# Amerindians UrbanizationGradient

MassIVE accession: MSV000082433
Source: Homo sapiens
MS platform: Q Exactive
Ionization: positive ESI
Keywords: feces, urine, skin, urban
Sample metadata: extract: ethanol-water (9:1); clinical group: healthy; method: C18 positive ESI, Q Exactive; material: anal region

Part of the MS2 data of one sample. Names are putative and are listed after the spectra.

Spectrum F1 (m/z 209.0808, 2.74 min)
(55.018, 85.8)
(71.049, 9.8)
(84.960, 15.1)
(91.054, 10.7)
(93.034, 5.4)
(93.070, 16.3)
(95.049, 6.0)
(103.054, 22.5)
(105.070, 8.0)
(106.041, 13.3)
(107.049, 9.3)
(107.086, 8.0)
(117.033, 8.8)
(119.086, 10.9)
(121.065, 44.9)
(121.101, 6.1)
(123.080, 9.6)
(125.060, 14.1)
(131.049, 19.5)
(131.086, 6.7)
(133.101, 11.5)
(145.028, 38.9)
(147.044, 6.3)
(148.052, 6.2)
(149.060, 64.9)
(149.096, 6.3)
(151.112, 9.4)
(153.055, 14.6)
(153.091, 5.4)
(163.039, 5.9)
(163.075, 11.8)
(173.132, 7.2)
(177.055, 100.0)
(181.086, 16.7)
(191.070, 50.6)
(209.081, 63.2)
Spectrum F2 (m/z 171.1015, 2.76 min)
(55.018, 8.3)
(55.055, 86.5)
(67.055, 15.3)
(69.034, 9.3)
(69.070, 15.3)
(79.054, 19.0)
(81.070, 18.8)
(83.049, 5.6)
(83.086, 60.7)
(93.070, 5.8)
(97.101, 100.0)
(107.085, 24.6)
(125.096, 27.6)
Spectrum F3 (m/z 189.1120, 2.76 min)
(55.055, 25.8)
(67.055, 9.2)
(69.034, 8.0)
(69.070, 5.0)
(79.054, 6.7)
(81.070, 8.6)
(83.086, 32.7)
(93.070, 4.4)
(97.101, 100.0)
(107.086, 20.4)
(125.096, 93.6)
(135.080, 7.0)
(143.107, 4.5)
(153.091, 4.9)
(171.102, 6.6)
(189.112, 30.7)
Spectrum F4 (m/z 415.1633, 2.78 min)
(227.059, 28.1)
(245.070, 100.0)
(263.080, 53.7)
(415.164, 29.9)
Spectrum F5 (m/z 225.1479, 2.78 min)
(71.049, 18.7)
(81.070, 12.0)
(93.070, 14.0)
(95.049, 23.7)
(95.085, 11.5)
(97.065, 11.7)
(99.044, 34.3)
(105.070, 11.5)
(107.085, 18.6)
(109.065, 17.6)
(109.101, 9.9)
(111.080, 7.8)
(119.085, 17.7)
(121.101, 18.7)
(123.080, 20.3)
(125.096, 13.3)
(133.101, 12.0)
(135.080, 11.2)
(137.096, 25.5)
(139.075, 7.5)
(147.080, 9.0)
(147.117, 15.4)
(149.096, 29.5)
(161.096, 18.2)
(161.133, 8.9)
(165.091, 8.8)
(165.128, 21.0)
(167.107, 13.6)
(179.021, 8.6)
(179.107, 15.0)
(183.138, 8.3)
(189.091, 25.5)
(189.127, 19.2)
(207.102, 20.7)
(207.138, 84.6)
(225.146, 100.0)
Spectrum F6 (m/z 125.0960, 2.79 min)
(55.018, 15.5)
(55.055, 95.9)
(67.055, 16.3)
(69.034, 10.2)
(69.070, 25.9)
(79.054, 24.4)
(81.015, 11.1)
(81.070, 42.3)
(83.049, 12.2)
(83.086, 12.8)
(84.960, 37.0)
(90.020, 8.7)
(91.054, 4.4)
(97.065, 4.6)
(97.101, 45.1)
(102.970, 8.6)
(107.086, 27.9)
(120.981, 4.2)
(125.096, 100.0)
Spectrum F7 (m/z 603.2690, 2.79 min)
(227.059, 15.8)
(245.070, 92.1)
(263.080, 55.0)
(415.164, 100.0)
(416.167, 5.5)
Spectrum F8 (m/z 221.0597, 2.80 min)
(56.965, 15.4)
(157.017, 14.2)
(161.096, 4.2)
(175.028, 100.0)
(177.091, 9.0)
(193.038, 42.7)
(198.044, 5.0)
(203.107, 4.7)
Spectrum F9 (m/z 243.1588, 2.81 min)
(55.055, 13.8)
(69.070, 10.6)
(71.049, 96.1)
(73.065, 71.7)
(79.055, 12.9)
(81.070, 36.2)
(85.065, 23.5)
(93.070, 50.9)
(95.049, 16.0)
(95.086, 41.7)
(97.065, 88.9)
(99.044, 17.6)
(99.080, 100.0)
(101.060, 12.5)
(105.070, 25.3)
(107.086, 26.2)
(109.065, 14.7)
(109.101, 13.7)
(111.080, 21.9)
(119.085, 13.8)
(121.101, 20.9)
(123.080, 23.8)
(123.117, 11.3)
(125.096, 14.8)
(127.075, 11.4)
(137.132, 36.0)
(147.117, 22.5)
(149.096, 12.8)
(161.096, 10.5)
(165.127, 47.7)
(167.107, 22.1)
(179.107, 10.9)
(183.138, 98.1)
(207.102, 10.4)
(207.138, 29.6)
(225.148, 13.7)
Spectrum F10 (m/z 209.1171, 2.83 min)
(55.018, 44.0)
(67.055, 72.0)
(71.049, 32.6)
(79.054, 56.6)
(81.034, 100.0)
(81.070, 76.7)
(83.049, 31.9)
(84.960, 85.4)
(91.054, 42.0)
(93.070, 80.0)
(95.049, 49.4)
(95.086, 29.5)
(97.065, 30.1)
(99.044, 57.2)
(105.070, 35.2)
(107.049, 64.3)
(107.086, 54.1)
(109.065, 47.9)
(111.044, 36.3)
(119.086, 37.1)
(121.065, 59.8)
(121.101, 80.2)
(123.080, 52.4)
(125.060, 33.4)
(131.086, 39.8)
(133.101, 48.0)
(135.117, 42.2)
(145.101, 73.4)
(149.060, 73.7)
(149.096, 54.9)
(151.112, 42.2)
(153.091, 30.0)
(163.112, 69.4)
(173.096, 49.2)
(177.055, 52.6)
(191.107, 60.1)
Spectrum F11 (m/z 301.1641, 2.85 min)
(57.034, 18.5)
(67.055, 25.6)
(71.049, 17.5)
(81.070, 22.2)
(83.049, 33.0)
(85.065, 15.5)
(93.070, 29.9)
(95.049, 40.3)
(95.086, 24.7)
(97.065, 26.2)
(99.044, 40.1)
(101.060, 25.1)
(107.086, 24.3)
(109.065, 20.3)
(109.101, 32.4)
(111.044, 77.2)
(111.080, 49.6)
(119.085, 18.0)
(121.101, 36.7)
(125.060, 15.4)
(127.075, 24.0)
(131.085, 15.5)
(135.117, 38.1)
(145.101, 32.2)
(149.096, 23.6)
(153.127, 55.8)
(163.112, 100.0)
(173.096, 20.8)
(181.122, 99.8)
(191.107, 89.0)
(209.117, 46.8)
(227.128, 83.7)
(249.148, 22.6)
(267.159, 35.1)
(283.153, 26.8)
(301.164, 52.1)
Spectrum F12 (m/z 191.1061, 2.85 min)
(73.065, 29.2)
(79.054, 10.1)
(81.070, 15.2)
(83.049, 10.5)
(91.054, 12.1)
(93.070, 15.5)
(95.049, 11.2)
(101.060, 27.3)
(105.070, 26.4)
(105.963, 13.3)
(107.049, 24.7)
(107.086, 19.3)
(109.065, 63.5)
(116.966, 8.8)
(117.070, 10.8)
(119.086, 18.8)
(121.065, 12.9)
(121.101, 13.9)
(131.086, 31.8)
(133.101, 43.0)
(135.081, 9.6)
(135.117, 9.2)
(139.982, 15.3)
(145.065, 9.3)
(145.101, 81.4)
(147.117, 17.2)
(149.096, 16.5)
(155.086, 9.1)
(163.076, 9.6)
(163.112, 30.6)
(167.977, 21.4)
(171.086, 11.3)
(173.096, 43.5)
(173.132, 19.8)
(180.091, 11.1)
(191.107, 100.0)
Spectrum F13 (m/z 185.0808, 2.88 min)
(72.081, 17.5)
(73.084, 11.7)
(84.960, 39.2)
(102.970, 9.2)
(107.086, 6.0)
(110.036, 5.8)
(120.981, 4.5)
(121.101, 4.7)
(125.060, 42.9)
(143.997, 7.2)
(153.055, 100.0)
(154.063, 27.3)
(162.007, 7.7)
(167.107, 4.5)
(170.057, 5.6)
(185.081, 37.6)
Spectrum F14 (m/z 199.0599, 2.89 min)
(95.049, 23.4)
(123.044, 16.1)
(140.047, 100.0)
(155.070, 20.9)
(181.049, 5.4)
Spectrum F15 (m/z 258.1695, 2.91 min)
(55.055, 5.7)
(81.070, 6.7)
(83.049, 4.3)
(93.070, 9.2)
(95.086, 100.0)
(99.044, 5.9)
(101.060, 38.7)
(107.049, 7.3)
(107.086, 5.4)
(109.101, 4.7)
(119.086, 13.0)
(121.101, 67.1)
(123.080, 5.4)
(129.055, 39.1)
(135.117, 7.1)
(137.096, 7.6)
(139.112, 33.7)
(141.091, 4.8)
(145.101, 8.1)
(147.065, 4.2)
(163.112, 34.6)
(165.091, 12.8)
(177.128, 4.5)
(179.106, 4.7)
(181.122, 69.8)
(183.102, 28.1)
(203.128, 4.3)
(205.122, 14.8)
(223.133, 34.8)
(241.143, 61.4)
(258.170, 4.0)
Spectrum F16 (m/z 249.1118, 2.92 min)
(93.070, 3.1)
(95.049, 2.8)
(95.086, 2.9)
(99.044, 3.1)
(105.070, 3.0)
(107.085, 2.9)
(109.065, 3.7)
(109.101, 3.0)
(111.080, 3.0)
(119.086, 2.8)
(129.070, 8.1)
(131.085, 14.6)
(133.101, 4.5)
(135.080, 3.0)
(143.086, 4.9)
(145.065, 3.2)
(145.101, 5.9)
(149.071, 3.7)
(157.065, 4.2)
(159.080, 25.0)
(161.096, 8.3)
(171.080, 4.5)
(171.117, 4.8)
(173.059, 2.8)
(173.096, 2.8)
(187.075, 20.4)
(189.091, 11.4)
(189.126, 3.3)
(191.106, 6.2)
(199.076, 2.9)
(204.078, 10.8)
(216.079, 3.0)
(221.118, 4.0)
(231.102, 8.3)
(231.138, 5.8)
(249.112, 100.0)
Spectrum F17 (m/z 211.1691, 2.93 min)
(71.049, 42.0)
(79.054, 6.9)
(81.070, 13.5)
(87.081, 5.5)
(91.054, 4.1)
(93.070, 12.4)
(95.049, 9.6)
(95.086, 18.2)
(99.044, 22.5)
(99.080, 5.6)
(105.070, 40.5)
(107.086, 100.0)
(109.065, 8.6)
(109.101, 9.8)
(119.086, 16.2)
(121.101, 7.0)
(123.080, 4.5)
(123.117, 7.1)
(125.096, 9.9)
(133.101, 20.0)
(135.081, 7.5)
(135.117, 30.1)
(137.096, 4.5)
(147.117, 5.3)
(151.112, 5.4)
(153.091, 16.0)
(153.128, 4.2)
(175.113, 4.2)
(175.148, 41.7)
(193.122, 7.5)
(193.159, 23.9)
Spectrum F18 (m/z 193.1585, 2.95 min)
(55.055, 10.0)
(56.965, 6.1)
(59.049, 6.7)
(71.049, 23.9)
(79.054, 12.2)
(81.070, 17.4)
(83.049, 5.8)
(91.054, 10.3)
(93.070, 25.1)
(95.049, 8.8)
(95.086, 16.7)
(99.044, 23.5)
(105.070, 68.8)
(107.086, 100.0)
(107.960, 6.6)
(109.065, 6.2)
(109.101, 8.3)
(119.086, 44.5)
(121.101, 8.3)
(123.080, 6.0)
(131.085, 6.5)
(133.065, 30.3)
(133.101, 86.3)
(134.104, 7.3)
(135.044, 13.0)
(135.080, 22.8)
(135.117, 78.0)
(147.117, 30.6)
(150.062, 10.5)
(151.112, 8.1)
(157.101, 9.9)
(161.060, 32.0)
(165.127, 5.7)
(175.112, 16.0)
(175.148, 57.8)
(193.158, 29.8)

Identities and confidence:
F1 (209.0808): Tentative: Sinapaldehyde (C11H12O4, [M+H]+), COc1cc(C=CC=O)cc(OC)c1O, or a close isomer.
Assigned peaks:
  209.081 = C11H13O4+ (precursor)
  191.070 = C11H11O3+ (loss of H2O)
  177.055 = C10H9O3+ (loss of CH4O)
  153.055 = C8H9O3+ (loss of C3H4O)
  149.060 = C9H9O2+ (loss of C2H4O2)
  147.044 = C9H7O2+ (loss of C2H6O2)
  145.028 = C9H5O2+ (loss of C2H8O2)
  131.049 = C9H7O+ (loss of C2H6O3)
  121.065 = C8H9O+ (loss of C3H4O3)
  117.033 = C8H5O+ (loss of C3H8O3)
  107.049 = C7H7O+
  103.054 = C8H7+
  93.070 = C7H9+
  91.054 = C7H7+
  55.018 = C3H3O+
F2 (171.1015): The ion is C9H15O3+. Class: Lactones.
Assigned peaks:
  107.085 = C8H11+ (loss of CH2O2 + H2O)
  97.101 = C7H13+ (loss of C2H2O3)
  93.070 = C7H9+ (loss of C2H6O3)
  83.086 = C6H11+ (loss of C3H4O3)
  83.049 = C5H7O+ (loss of C4H8O2)
  81.070 = C6H9+ (loss of C3H6O3)
  79.054 = C6H7+ (loss of C3H8O3)
  69.070 = C5H9+
  69.034 = C4H5O+
  67.055 = C5H7+
  55.055 = C4H7+
  55.018 = C3H3O+
F3 (189.1120): The ion is C9H17O4+. Class: Fatty Acyls.
Assigned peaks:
  189.112 = C9H17O4+ (precursor)
  171.102 = C9H15O3+ (loss of H2O)
  153.091 = C9H13O2+ (loss of 2 H2O)
  143.107 = C8H15O2+ (loss of CH2O2)
  107.086 = C8H11+ (loss of CH6O4)
  97.101 = C7H13+ (loss of C2H4O4)
  93.070 = C7H9+ (loss of C2H8O4)
  83.086 = C6H11+
  81.070 = C6H9+
  79.054 = C6H7+
  69.070 = C5H9+
  69.034 = C4H5O+
  67.055 = C5H7+
  55.055 = C4H7+
F4 (415.1633): Not annotated.
F5 (225.1479): No annotation.
F6 (125.0960): The ion is C8H13O+.
Assigned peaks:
  107.086 = C8H11+ (loss of H2O)
  97.101 = C7H13+ (loss of CO)
  97.065 = C6H9O+ (loss of C2H4)
  91.054 = C7H7+ (loss of CH6O)
  83.086 = C6H11+ (loss of C2H2O)
  83.049 = C5H7O+ (loss of C3H6)
  81.070 = C6H9+ (loss of C2H4O)
  79.054 = C6H7+ (loss of C2H6O)
  69.070 = C5H9+ (loss of C3H4O)
  69.034 = C4H5O+ (loss of C4H8)
  67.055 = C5H7+ (loss of C3H6O)
  55.055 = C4H7+ (loss of C4H6O)
  55.018 = C3H3O+ (loss of C5H10)
F7 (603.2690): Not annotated.
F8 (221.0597): No confident match or formula.
F9 (243.1588): Ion C13H23O4+, likely [M+H]+ of C13H22O4; structure open.
Assigned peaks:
  225.148 = C13H21O3+ (loss of H2O)
  207.138 = C13H19O2+ (loss of 2 H2O)
  183.138 = C11H19O2+ (loss of C2H4O2)
  179.107 = C11H15O2+ (loss of C2H8O2)
  167.107 = C10H15O2+ (loss of C3H8O2)
  165.127 = C11H17O+ (loss of C2H6O3)
  161.096 = C11H13O+ (loss of C2H10O3)
  149.096 = C10H13O+ (loss of C3H10O3)
  147.117 = C11H15+ (loss of C2H8O4)
  137.132 = C10H17+
  127.075 = C7H11O2+
  123.117 = C9H15+
  119.085 = C9H11+
  111.080 = C7H11O+
  109.101 = C8H13+
  109.065 = C7H9O+
  107.086 = C8H11+
  105.070 = C8H9+
  101.060 = C5H9O2+
  99.080 = C6H11O+
  99.044 = C5H7O2+
  97.065 = C6H9O+
  95.086 = C7H11+
  95.049 = C6H7O+
  93.070 = C7H9+
  85.065 = C5H9O+
  81.070 = C6H9+
  79.055 = C6H7+
  73.065 = C4H9O+
  71.049 = C4H7O+
  69.070 = C5H9+
  55.055 = C4H7+
F10 (209.1171): The ion is C12H17O3+.
Assigned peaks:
  191.107 = C12H15O2+ (loss of H2O)
  173.096 = C12H13O+ (loss of 2 H2O)
  163.112 = C11H15O+ (loss of CH2O2)
  153.091 = C9H13O2+ (loss of C3H4O)
  151.112 = C10H15O+ (loss of C2H2O2)
  149.096 = C10H13O+ (loss of C2H4O2)
  149.060 = C9H9O2+ (loss of C3H8O)
  145.101 = C11H13+ (loss of CH2O2 + H2O)
  135.117 = C10H15+ (loss of C2H2O3)
  131.086 = C10H11+ (loss of C2H6O3)
  125.060 = C7H9O2+ (loss of C5H8O)
  121.065 = C8H9O+ (loss of C4H8O2)
  119.086 = C9H11+ (loss of C3H6O3)
  111.044 = C6H7O2+ (loss of C6H10O)
  109.065 = C7H9O+
  107.086 = C8H11+
  107.049 = C7H7O+
  105.070 = C8H9+
  99.044 = C5H7O2+
  97.065 = C6H9O+
  95.086 = C7H11+
  95.049 = C6H7O+
  93.070 = C7H9+
  91.054 = C7H7+
  83.049 = C5H7O+
  81.070 = C6H9+
  81.034 = C5H5O+
  79.054 = C6H7+
  71.049 = C4H7O+
  67.055 = C5H7+
  55.018 = C3H3O+
F11 (301.1641): Ion formula probably C15H25O6+.
Assigned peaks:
  301.164 = C15H25O6+ (precursor)
  283.153 = C15H23O5+ (loss of H2O)
  227.128 = C12H19O4+ (loss of C3H6O2)
  209.117 = C12H17O3+ (loss of C3H8O3)
  191.107 = C12H15O2+
  181.122 = C11H17O2+
  173.096 = C12H13O+
  163.112 = C11H15O+
  153.127 = C10H17O+
  149.096 = C10H13O+
  145.101 = C11H13+
  135.117 = C10H15+
  131.085 = C10H11+
  127.075 = C7H11O2+
  125.060 = C7H9O2+
  119.085 = C9H11+
  111.080 = C7H11O+
  111.044 = C6H7O2+
  109.101 = C8H13+
  109.065 = C7H9O+
  107.086 = C8H11+
  101.060 = C5H9O2+
  99.044 = C5H7O2+
  97.065 = C6H9O+
  95.086 = C7H11+
  95.049 = C6H7O+
  93.070 = C7H9+
  85.065 = C5H9O+
  83.049 = C5H7O+
  81.070 = C6H9+
  71.049 = C4H7O+
  67.055 = C5H7+
  57.034 = C3H5O+
F12 (191.1061): The ion is C12H15O2+. (p = 1.00) Possibly an in-source product of F10.
Assigned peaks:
  191.107 = C12H15O2+ (precursor)
  173.096 = C12H13O+ (loss of H2O)
  163.112 = C11H15O+ (loss of CO)
  163.076 = C10H11O2+ (loss of C2H4)
  155.086 = C12H11+ (loss of 2 H2O)
  149.096 = C10H13O+ (loss of C2H2O)
  147.117 = C11H15+ (loss of CO2)
  145.101 = C11H13+ (loss of CH2O2)
  145.065 = C10H9O+ (loss of C2H6O)
  135.117 = C10H15+ (loss of C2O2)
  131.086 = C10H11+ (loss of C2H4O2)
  121.065 = C8H9O+ (loss of C4H6O)
  119.086 = C9H11+ (loss of C3H4O2)
  117.070 = C9H9+ (loss of C3H6O2)
  109.065 = C7H9O+ (loss of C5H6O)
  107.086 = C8H11+ (loss of C4H4O2)
  107.049 = C7H7O+ (loss of C5H8O)
  105.070 = C8H9+ (loss of C4H6O2)
  101.060 = C5H9O2+ (loss of C7H6)
  95.049 = C6H7O+ (loss of C6H8O)
  93.070 = C7H9+ (loss of C5H6O2)
  91.054 = C7H7+
  83.049 = C5H7O+
  81.070 = C6H9+
  79.054 = C6H7+
  73.065 = C4H9O+
F13 (185.0808): Ion C9H13O4+, likely [M+H]+ of C9H12O4; structure open.
Possible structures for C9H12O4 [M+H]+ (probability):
  3,4,5-Trimethoxyphenol, COc1cc(O)cc(OC)c1OC: 0.26
  2,4,5-trimethoxyphenol, COc1cc(OC)c(OC)cc1O: 0.11
  2,3,5-trimethoxyphenol, COc1cc(O)c(OC)c(OC)c1: 0.09
  2,4-dimethoxy-6-methylbenzene-1,3-diol, COc1cc(C)c(O)c(OC)c1O: 0.03
  none of these: 0.51
Assigned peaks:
  185.081 = C9H13O4+ (precursor)
  154.063 = C8H10O3+•
  153.055 = C8H9O3+ (loss of CH4O)
  125.060 = C7H9O2+ (loss of C2H4O2)
  107.086 = C8H11+ (loss of CH2O4)
F14 (199.0599): Putatively Syringic acid (C9H10O5, [M+H]+): COc1cc(C(=O)O)cc(OC)c1O.
Assigned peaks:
  181.049 = C9H9O4+ (loss of H2O)
  155.070 = C8H11O3+ (loss of CO2)
  140.047 = C7H8O3+•
  123.044 = C7H7O2+ (loss of C2H4O3)
  95.049 = C6H7O+
F15 (258.1695): The ion is C13H24NO4+. (p = 1.00).
Assigned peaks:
  258.170 = C13H24NO4+ (precursor)
  241.143 = C13H21O4+ (loss of NH3)
  223.133 = C13H19O3+ (loss of H2O + NH3)
  205.122 = C13H17O2+ (loss of 2 H2O + NH3)
  203.128 = C10H19O4+ (loss of C3H5N)
  183.102 = C10H15O3+ (loss of C3H9NO)
  181.122 = C11H17O2+ (loss of C2H7NO2)
  179.106 = C11H15O2+ (loss of C2H9NO2)
  177.128 = C12H17O+ (loss of CH7NO3)
  165.091 = C10H13O2+ (loss of C3H11NO2)
  163.112 = C11H15O+ (loss of C2H9NO3)
  147.065 = C6H11O4+
  145.101 = C11H13+
  141.091 = C8H13O2+
  139.112 = C9H15O+
  137.096 = C9H13O+
  135.117 = C10H15+
  129.055 = C6H9O3+
  119.086 = C9H11+
  109.101 = C8H13+
  107.086 = C8H11+
  107.049 = C7H7O+
  101.060 = C5H9O2+
  99.044 = C5H7O2+
  95.086 = C7H11+
  93.070 = C7H9+
  83.049 = C5H7O+
  81.070 = C6H9+
  55.055 = C4H7+
F16 (249.1118): The ion is C14H17O4+. (p = 1.00).
Assigned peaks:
  249.112 = C14H17O4+ (precursor)
  231.102 = C14H15O3+ (loss of H2O)
  221.118 = C13H17O3+ (loss of CO)
  216.079 = C13H12O3+•
  204.078 = C12H12O3+•
  199.076 = C13H11O2+ (loss of CH6O2)
  191.106 = C12H15O2+ (loss of C2H2O2)
  189.091 = C12H13O2+ (loss of C2H4O2)
  187.075 = C12H11O2+ (loss of C2H6O2)
  173.096 = C12H13O+ (loss of C2H4O3)
  173.059 = C11H9O2+ (loss of C3H8O2)
  171.117 = C13H15+ (loss of CH2O4)
  171.080 = C12H11O+ (loss of C2H6O3)
  161.096 = C11H13O+ (loss of C3H4O3)
  159.080 = C11H11O+ (loss of C3H6O3)
  157.065 = C11H9O+ (loss of C3H8O3)
  145.101 = C11H13+
  145.065 = C10H9O+
  143.086 = C11H11+
  131.085 = C10H11+
  129.070 = C10H9+
  119.086 = C9H11+
  111.080 = C7H11O+
  109.101 = C8H13+
  109.065 = C7H9O+
  107.085 = C8H11+
  105.070 = C8H9+
  99.044 = C5H7O2+
  95.086 = C7H11+
  95.049 = C6H7O+
  93.070 = C7H9+
F17 (211.1691): The ion is C13H23O2+. (p = 1.00).
Assigned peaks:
  193.159 = C13H21O+ (loss of H2O)
  175.148 = C13H19+ (loss of 2 H2O)
  153.128 = C10H17O+ (loss of C3H6O)
  153.091 = C9H13O2+ (loss of C4H10)
  151.112 = C10H15O+ (loss of C3H8O)
  147.117 = C11H15+ (loss of C2H8O2)
  137.096 = C9H13O+ (loss of C4H10O)
  135.117 = C10H15+ (loss of C3H8O2)
  123.117 = C9H15+ (loss of C4H8O2)
  109.101 = C8H13+
  109.065 = C7H9O+
  107.086 = C8H11+
  105.070 = C8H9+
  99.080 = C6H11O+
  99.044 = C5H7O2+
  95.086 = C7H11+
  95.049 = C6H7O+
  93.070 = C7H9+
  91.054 = C7H7+
  87.081 = C5H11O+
  81.070 = C6H9+
  79.054 = C6H7+
  71.049 = C4H7O+
F18 (193.1585): The ion is C13H21O+.
Assigned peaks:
  193.158 = C13H21O+ (precursor)
  175.148 = C13H19+ (loss of H2O)
  165.127 = C11H17O+ (loss of C2H4)
  151.112 = C10H15O+ (loss of C3H6)
  147.117 = C11H15+ (loss of C2H6O)
  135.117 = C10H15+ (loss of C3H6O)
  131.085 = C10H11+ (loss of C3H10O)
  119.086 = C9H11+ (loss of C4H10O)
  109.101 = C8H13+ (loss of C5H8O)
  109.065 = C7H9O+ (loss of C6H12)
  107.086 = C8H11+ (loss of C5H10O)
  105.070 = C8H9+ (loss of C5H12O)
  95.086 = C7H11+ (loss of C6H10O)
  95.049 = C6H7O+ (loss of C7H14)
  93.070 = C7H9+
  91.054 = C7H7+
  83.049 = C5H7O+
  81.070 = C6H9+
  79.054 = C6H7+
  71.049 = C4H7O+
  59.049 = C3H7O+
  55.055 = C4H7+
